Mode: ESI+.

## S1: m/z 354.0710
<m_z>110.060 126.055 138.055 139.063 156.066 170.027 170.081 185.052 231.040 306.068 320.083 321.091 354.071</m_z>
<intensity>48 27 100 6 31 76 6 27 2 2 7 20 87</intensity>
<annotation>"" "" "" "" "" "" "" "" "" "C14H10F2N3O3+ (CH4S lost)" "C15H12F2N3O3+ (H2S lost)" "C15H13F2N3O3+•" "precursor"</annotation>
What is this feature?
[M+H]+, C15H13F2N3O3S, FC(F)Oc1ccc2nc(SCc3[nH]ccc(=O)c3OC)[nH]c2c1, 4'-O-Demethyl pantoprazole sulfide [level 2]. tR 14.7 min.

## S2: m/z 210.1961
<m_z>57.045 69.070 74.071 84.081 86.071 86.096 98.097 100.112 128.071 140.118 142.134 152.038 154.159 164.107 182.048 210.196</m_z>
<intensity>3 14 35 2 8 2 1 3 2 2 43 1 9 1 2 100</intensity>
<annotation>"C2H5N2+ (C10H19N lost)" "C5H9+ (C7H15N3 lost)" "" "C5H10N+ (C7H14N2 lost)" "C3H8N3+ (C9H16 lost)" "C5H12N+ (C7H12N2 lost)" "" "C6H14N+ (C6H10N2 lost)" "" "C7H14N3+ (C5H10 lost)" "C7H16N3+ (C5H8 lost)" "" "C10H20N+ (C2H4N2 lost)" "" "" "precursor"</annotation>
Best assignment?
Ion C12H24N3+, likely [M+H]+ of C12H23N3; structure open. Estimated probability 0.97. tR 14.7 min.
Chance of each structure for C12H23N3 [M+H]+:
  CC(C)=CCNC(=N)N(C)CC=C(C)C (in silico) 13%
  none of these 87%

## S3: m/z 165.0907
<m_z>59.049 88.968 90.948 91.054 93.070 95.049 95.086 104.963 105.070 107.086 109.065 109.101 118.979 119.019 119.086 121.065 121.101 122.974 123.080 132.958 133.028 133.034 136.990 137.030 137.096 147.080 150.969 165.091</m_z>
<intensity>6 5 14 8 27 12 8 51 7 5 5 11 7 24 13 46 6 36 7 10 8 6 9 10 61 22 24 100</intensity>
<annotation>"C3H7O+ (C7H6O lost)" "" "" "C7H7+ (C3H6O2 lost)" "C7H9+ (C3H4O2 lost)" "C6H7O+ (C4H6O lost)" "C7H11+ (C3H2O2 lost)" "" "C8H9+ (C2H4O2 lost)" "C8H11+ (C2H2O2 lost)" "C7H9O+ (C3H4O lost)" "C8H13+ (C2O2 lost)" "" "" "C9H11+ (CH2O2 lost)" "C8H9O+ (C2H4O lost)" "C9H13+ (CO2 lost)" "" "C8H11O+ (C2H2O lost)" "" "" "" "" "" "C9H13O+ (CO lost)" "C10H11O+ (H2O lost)" "" "precursor"</annotation>
What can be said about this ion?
Ion formula C10H13O2+; adduct and structure open. May be an in-source fragment. Estimated probability 0.99. tR 14.8 min.

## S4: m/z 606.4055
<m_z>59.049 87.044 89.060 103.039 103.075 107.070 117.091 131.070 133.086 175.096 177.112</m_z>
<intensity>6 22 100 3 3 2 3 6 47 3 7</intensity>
<annotation>"C3H7O+" "C4H7O2+" "C4H9O2+" "" "" "" "" "C6H11O3+" "C6H13O3+" "" "C8H17O4+"</annotation>
What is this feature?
Ion C27H60NO13+, likely [M+NH4]+ of C27H56O13; structure open. Estimated probability 0.99. tR 14.8 min.

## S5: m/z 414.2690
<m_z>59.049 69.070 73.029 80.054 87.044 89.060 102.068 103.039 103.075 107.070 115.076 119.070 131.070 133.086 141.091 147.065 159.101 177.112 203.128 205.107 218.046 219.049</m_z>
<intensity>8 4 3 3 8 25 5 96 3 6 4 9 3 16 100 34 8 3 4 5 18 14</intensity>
<annotation>"C3H7O+" "C5H9+" "" "" "C4H7O2+" "C4H9O2+" "" "C4H7O3+" "" "C4H11O3+" "C6H11O2+" "C5H11O3+" "" "C6H13O3+" "C8H13O2+" "C6H11O4+" "C8H15O3+" "" "" "C9H17O5+" "" "C8H11O7+ (C10H29NO2 lost)"</annotation>
What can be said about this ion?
Ion C18H40NO9+, likely [M+NH4]+ of C18H36O9; structure open. Estimated probability 0.99. tR 14.8 min.
Chance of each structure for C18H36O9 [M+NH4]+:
  CC(C)(C)OC(=O)COCCOCCOCCOCCOCCOCCO 21%
  CCCCOC(=O)COCCOCCOCCOCCOCCOCCO 13%
  none of these 66%

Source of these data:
MS platform: Q Exactive HF
Study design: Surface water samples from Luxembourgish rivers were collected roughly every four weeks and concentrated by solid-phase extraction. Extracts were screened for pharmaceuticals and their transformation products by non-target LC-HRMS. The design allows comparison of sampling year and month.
This injection: extract: solid-phase extraction (HLB disk), acetonitrile/water 10:90; material: river surface water; method: LC-HRMS Q Exactive HF, positive mode; setting: river, Luxembourg monitoring
Dataset: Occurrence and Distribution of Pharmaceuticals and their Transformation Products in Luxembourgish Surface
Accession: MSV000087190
